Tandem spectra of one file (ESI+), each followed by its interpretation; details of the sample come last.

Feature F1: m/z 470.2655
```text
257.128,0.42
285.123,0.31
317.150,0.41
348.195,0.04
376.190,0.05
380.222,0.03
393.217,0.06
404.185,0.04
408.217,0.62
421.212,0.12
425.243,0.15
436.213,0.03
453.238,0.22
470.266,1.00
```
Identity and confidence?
The ion is C26H36N3O5+. Eluted at 527 s.
Peak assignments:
  257.128 = C15H17N2O2+
  285.123 = C16H17N2O3+ (C10H19NO2 lost)
  317.150 = C17H21N2O4+ (C9H15NO lost)
  408.217 = C25H30NO4+ (CH6N2O lost)
  421.212 = C25H29N2O4+ (CH7NO lost)
  453.238 = C26H33N2O5+ (NH3 lost)
  470.266 = C26H36N3O5+ (precursor)

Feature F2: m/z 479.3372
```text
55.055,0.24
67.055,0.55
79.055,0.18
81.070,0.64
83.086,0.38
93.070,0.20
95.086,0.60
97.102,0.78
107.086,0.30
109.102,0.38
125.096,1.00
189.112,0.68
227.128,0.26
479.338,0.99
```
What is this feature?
The ion is C28H47O6+. Eluted at 531 s.
Peak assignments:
  55.055 = C4H7+
  67.055 = C5H7+
  79.055 = C6H7+
  81.070 = C6H9+
  83.086 = C6H11+
  93.070 = C7H9+
  95.086 = C7H11+
  97.102 = C7H13+
  107.086 = C8H11+
  109.102 = C8H13+
  125.096 = C8H13O+
  189.112 = C9H17O4+
  227.128 = C12H19O4+
  479.338 = C28H47O6+ (precursor)

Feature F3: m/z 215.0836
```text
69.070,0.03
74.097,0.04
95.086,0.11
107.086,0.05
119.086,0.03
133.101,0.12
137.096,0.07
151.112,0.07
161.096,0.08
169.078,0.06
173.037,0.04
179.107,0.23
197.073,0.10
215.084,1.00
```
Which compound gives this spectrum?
Likely formula C11H15ClO2 ([M+H]+, ion C11H16ClO2+). Eluted at 547 s.
Peak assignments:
  69.070 = C5H9+ (C6H7ClO2 lost)
  95.086 = C7H11+ (C4H5ClO2 lost)
  107.086 = C8H11+ (C3H5ClO2 lost)
  119.086 = C9H11+ (C2H5ClO2 lost)
  133.101 = C10H13+ (CH3ClO2 lost)
  137.096 = C9H13O+ (C2H3ClO lost)
  151.112 = C10H15O+ (CHClO lost)
  161.096 = C11H13O+ (H3ClO lost)
  169.078 = C10H14Cl+ (CH2O2 lost)
  173.037 = C8H10ClO2+ (C3H6 lost)
  179.107 = C11H15O2+ (HCl lost)
  197.073 = C11H14ClO+ (H2O lost)
  215.084 = C11H16ClO2+ (precursor)

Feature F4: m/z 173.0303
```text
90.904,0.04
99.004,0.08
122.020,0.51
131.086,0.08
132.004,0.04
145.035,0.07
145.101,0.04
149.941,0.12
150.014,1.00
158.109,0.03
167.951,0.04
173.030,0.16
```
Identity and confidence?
No annotation. Eluted at 548 s.

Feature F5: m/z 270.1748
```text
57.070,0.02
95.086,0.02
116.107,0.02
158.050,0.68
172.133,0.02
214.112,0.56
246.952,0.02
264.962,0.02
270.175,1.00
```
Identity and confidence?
Likely formula C12H23N5S ([M+H]+, ion C12H24N5S+). Class: Triazines. Eluted at 550 s.
Peak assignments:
  214.112 = C8H16N5S+ (C4H8 lost)
  270.175 = C12H24N5S+ (precursor)
Structure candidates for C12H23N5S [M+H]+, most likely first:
  CSc1nc(NC(C)(C)C)nc(NC(C)(C)C)n1 0.45
  none of these 0.55

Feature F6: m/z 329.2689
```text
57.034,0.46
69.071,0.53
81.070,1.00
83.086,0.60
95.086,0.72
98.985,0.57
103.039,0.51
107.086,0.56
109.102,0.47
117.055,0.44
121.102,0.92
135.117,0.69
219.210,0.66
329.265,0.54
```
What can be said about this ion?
Lipid MG 16:1 (C19H36O4, [M+H]+); chains and positions are not fixed. Eluted at 553 s.
Peak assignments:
  57.034 = C3H5O+
  69.071 = C5H9+
  81.070 = C6H9+
  83.086 = C6H11+
  95.086 = C7H11+
  103.039 = C4H7O3+
  107.086 = C8H11+
  109.102 = C8H13+
  117.055 = C5H9O3+
  121.102 = C9H13+
  135.117 = C10H15+ (C9H22O4 lost)

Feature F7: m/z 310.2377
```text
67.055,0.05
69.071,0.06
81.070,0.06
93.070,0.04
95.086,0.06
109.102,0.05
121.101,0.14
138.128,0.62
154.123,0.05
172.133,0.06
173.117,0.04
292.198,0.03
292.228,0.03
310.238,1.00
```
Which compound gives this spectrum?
The ion is C18H32NO3+. Eluted at 560 s.
Peak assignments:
  67.055 = C5H7+
  69.071 = C5H9+
  81.070 = C6H9+
  93.070 = C7H9+
  95.086 = C7H11+
  109.102 = C8H13+
  121.101 = C9H13+ (C9H19NO3 lost)
  138.128 = C9H16N+ (C9H16O3 lost)
  154.123 = C9H16NO+ (C9H16O2 lost)
  172.133 = C9H18NO2+ (C9H14O lost)
  173.117 = C9H17O3+ (C9H15N lost)
  292.228 = C18H30NO2+ (H2O lost)
  310.238 = C18H32NO3+ (precursor)

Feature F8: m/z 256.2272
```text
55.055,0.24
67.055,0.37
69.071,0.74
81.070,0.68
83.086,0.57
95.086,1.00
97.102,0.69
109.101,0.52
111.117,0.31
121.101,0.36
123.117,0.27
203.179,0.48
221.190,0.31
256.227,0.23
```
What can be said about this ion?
The ion is C15H30NO2+. Eluted at 563 s.
Peak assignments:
  55.055 = C4H7+
  67.055 = C5H7+ (C10H23NO2 lost)
  69.071 = C5H9+ (C10H21NO2 lost)
  81.070 = C6H9+ (C9H21NO2 lost)
  83.086 = C6H11+ (C9H19NO2 lost)
  95.086 = C7H11+ (C8H19NO2 lost)
  97.102 = C7H13+ (C8H17NO2 lost)
  109.101 = C8H13+ (C7H17NO2 lost)
  111.117 = C8H15+ (C7H15NO2 lost)
  121.101 = C9H13+ (C6H17NO2 lost)
  123.117 = C9H15+ (C6H15NO2 lost)
  203.179 = C15H23+ (2 H2O + NH3 lost)
  221.190 = C15H25O+ (H2O + NH3 lost)
  256.227 = C15H30NO2+ (precursor)

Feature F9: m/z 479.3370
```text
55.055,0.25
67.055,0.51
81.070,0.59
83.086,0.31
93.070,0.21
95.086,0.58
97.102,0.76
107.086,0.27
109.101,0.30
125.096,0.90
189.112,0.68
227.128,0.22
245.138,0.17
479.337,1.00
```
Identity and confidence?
The ion is C28H47O6+. Eluted at 564 s.
Peak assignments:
  55.055 = C4H7+
  67.055 = C5H7+
  81.070 = C6H9+
  83.086 = C6H11+
  93.070 = C7H9+
  95.086 = C7H11+
  97.102 = C7H13+
  107.086 = C8H11+
  109.101 = C8H13+
  125.096 = C8H13O+
  189.112 = C9H17O4+
  227.128 = C12H19O4+
  245.138 = C12H21O5+
  479.337 = C28H47O6+ (precursor)

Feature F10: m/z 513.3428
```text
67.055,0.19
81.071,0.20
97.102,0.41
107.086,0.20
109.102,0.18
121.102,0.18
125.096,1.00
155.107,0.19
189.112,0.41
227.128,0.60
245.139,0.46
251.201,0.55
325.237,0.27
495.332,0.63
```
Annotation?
Best ion formula, uncertain: C28H49O8+. Eluted at 574 s.
Peak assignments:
  67.055 = C5H7+
  81.071 = C6H9+
  97.102 = C7H13+
  107.086 = C8H11+
  109.102 = C8H13+
  121.102 = C9H13+
  125.096 = C8H13O+
  155.107 = C9H15O2+
  189.112 = C9H17O4+
  227.128 = C12H19O4+
  245.139 = C12H21O5+
  251.201 = C16H27O2+
  325.237 = C19H33O4+ (C9H16O4 lost)
  495.332 = C28H47O7+ (H2O lost)

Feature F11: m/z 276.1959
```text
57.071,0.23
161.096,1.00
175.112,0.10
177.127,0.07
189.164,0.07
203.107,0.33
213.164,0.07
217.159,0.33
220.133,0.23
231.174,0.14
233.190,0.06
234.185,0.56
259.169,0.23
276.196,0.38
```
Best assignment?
The ion is C17H26NO2+. Eluted at 579 s.
Peak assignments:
  57.071 = C4H9+
  161.096 = C11H13O+ (C6H13NO lost)
  175.112 = C12H15O+ (C5H11NO lost)
  177.127 = C12H17O+ (C5H9NO lost)
  189.164 = C14H21+ (C3H5NO2 lost)
  203.107 = C13H15O2+ (C4H11N lost)
  213.164 = C16H21+ (CH5NO2 lost)
  217.159 = C15H21O+ (C2H5NO lost)
  220.133 = C13H18NO2+ (C4H8 lost)
  231.174 = C16H23O+ (CH3NO lost)
  233.190 = C16H25O+ (HNCO lost)
  234.185 = C15H24NO+ (C2H2O lost)
  259.169 = C17H23O2+ (NH3 lost)
  276.196 = C17H26NO2+ (precursor)

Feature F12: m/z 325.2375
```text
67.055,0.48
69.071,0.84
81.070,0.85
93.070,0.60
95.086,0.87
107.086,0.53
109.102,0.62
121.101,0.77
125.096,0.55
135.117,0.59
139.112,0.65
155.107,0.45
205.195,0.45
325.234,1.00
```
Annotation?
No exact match. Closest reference: MG 16:1 ([M+H-H2O]+ 311.2581), shifted by +13.9793 (+O -H2). That gives C19H33O4+. Reads as CH2 oxidized to a carbonyl. The scaffold is a hypothesis. Eluted at 583 s.
Peak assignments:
  67.055 = C5H7+
  69.071 = C5H9+
  81.070 = C6H9+
  93.070 = C7H9+
  95.086 = C7H11+
  107.086 = C8H11+
  109.102 = C8H13+
  121.101 = C9H13+
  125.096 = C8H13O+
  135.117 = C10H15+ (C9H18O4 lost)
  139.112 = C9H15O+ (C10H18O3 lost)
  155.107 = C9H15O2+ (C10H18O2 lost)

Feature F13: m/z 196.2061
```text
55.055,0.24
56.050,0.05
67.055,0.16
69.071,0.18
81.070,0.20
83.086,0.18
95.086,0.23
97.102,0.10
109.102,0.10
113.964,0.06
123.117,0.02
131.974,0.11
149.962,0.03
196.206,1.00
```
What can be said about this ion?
The ion is C13H26N+. Eluted at 593 s.
Peak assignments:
  55.055 = C4H7+ (C9H19N lost)
  56.050 = C3H6N+ (C10H20 lost)
  67.055 = C5H7+ (C8H19N lost)
  69.071 = C5H9+ (C8H17N lost)
  81.070 = C6H9+ (C7H17N lost)
  83.086 = C6H11+ (C7H15N lost)
  95.086 = C7H11+ (C6H15N lost)
  97.102 = C7H13+ (C6H13N lost)
  109.102 = C8H13+ (C5H13N lost)
  123.117 = C9H15+ (C4H11N lost)
  196.206 = C13H26N+ (precursor)

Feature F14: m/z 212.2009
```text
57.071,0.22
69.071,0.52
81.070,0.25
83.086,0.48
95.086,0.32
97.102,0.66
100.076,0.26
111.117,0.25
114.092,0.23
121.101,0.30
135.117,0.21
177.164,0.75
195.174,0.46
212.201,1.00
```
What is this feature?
The ion is C13H26NO+. Eluted at 595 s.
Peak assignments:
  57.071 = C4H9+ (C9H17NO lost)
  69.071 = C5H9+ (C8H17NO lost)
  81.070 = C6H9+ (C7H17NO lost)
  83.086 = C6H11+ (C7H15NO lost)
  95.086 = C7H11+ (C6H15NO lost)
  97.102 = C7H13+ (C6H13NO lost)
  100.076 = C5H10NO+ (C8H16 lost)
  111.117 = C8H15+ (C5H11NO lost)
  114.092 = C6H12NO+ (C7H14 lost)
  135.117 = C10H15+ (C3H11NO lost)
  177.164 = C13H21+ (H2O + NH3 lost)
  195.174 = C13H23O+ (NH3 lost)
  212.201 = C13H26NO+ (precursor)

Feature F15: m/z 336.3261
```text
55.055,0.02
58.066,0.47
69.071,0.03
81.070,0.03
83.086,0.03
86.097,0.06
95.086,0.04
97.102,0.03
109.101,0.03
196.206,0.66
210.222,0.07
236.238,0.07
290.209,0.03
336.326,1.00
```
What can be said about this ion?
The ion is C22H42NO+. Eluted at 595 s.
Peak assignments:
  58.066 = C3H8N+
  69.071 = C5H9+
  81.070 = C6H9+
  83.086 = C6H11+
  86.097 = C5H12N+
  95.086 = C7H11+
  97.102 = C7H13+
  196.206 = C13H26N+ (C9H16O lost)
  210.222 = C14H28N+ (C8H14O lost)
  236.238 = C16H30N+ (C6H12O lost)
  336.326 = C22H42NO+ (precursor)

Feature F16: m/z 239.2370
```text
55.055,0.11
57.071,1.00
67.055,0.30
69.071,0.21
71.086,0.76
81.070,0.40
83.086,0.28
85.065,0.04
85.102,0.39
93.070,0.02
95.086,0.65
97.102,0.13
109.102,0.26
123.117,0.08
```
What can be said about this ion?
The ion is C16H31O+. Class: Fatty Acyls. Eluted at 600 s.
Peak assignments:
  55.055 = C4H7+ (C12H24O lost)
  57.071 = C4H9+ (C12H22O lost)
  67.055 = C5H7+ (C11H24O lost)
  69.071 = C5H9+ (C11H22O lost)
  71.086 = C5H11+ (C11H20O lost)
  81.070 = C6H9+ (C10H22O lost)
  83.086 = C6H11+ (C10H20O lost)
  85.102 = C6H13+ (C10H18O lost)
  95.086 = C7H11+ (C9H20O lost)
  97.102 = C7H13+ (C9H18O lost)
  109.102 = C8H13+ (C8H18O lost)
  123.117 = C9H15+ (C7H16O lost)

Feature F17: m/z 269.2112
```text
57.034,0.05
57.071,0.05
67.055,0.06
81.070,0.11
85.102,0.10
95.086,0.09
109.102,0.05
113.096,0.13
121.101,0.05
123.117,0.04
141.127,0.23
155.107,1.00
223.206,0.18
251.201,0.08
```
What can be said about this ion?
The ion is C16H29O3+. Eluted at 602 s.
Peak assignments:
  57.034 = C3H5O+
  57.071 = C4H9+
  67.055 = C5H7+
  81.070 = C6H9+ (C10H20O3 lost)
  85.102 = C6H13+ (C10H16O3 lost)
  95.086 = C7H11+ (C9H18O3 lost)
  109.102 = C8H13+ (C8H16O3 lost)
  113.096 = C7H13O+ (C9H16O2 lost)
  121.101 = C9H13+ (C7H16O3 lost)
  123.117 = C9H15+ (C7H14O3 lost)
  141.127 = C9H17O+ (C7H12O2 lost)
  155.107 = C9H15O2+ (C7H14O lost)
  223.206 = C15H27O+ (CH2O2 lost)
  251.201 = C16H27O2+ (H2O lost)

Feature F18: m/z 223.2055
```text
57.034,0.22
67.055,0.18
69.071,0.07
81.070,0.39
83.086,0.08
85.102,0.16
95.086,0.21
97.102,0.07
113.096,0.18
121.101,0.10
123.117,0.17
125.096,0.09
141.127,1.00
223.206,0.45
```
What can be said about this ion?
The ion is C15H27O+. Eluted at 603 s.
Peak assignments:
  57.034 = C3H5O+ (C12H22 lost)
  67.055 = C5H7+ (C10H20O lost)
  69.071 = C5H9+ (C10H18O lost)
  81.070 = C6H9+ (C9H18O lost)
  83.086 = C6H11+ (C9H16O lost)
  85.102 = C6H13+ (C9H14O lost)
  95.086 = C7H11+ (C8H16O lost)
  97.102 = C7H13+ (C8H14O lost)
  113.096 = C7H13O+ (C8H14 lost)
  121.101 = C9H13+ (C6H14O lost)
  123.117 = C9H15+ (C6H12O lost)
  125.096 = C8H13O+ (C7H14 lost)
  141.127 = C9H17O+ (C6H10 lost)
  223.206 = C15H27O+ (precursor)

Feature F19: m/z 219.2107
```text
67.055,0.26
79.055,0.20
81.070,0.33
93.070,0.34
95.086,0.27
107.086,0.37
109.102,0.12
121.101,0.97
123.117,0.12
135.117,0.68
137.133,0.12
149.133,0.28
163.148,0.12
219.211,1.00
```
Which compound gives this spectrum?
The ion is C16H27+. Eluted at 606 s.
Peak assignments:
  67.055 = C5H7+ (C11H20 lost)
  79.055 = C6H7+ (C10H20 lost)
  81.070 = C6H9+ (C10H18 lost)
  93.070 = C7H9+ (C9H18 lost)
  95.086 = C7H11+ (C9H16 lost)
  107.086 = C8H11+ (C8H16 lost)
  109.102 = C8H13+ (C8H14 lost)
  121.101 = C9H13+ (C7H14 lost)
  123.117 = C9H15+ (C7H12 lost)
  135.117 = C10H15+ (C6H12 lost)
  137.133 = C10H17+ (C6H10 lost)
  149.133 = C11H17+ (C5H10 lost)
  163.148 = C12H19+ (C4H8 lost)
  219.211 = C16H27+ (precursor)

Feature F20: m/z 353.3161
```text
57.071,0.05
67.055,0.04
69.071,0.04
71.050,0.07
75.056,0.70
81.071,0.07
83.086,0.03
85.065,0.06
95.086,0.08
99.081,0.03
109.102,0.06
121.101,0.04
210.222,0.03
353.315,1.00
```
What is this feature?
The ion is C21H41N2O2+. Eluted at 606 s.
Peak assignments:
  57.071 = C4H9+
  67.055 = C5H7+
  69.071 = C5H9+
  71.050 = C4H7O+
  75.056 = C2H7N2O+
  81.071 = C6H9+
  83.086 = C6H11+
  85.065 = C5H9O+
  95.086 = C7H11+
  99.081 = C6H11O+
  109.102 = C8H13+
  121.101 = C9H13+
  210.222 = C14H28N+ (C7H13NO2 lost)
  353.315 = C21H41N2O2+ (precursor)

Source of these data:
Source given for the study: environmental samples
Preparation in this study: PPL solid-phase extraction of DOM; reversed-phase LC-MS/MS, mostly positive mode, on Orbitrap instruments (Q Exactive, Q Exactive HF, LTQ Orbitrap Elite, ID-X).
Material: algae extract
Method: laboratory 7
Extract: PPL solid-phase extraction
Data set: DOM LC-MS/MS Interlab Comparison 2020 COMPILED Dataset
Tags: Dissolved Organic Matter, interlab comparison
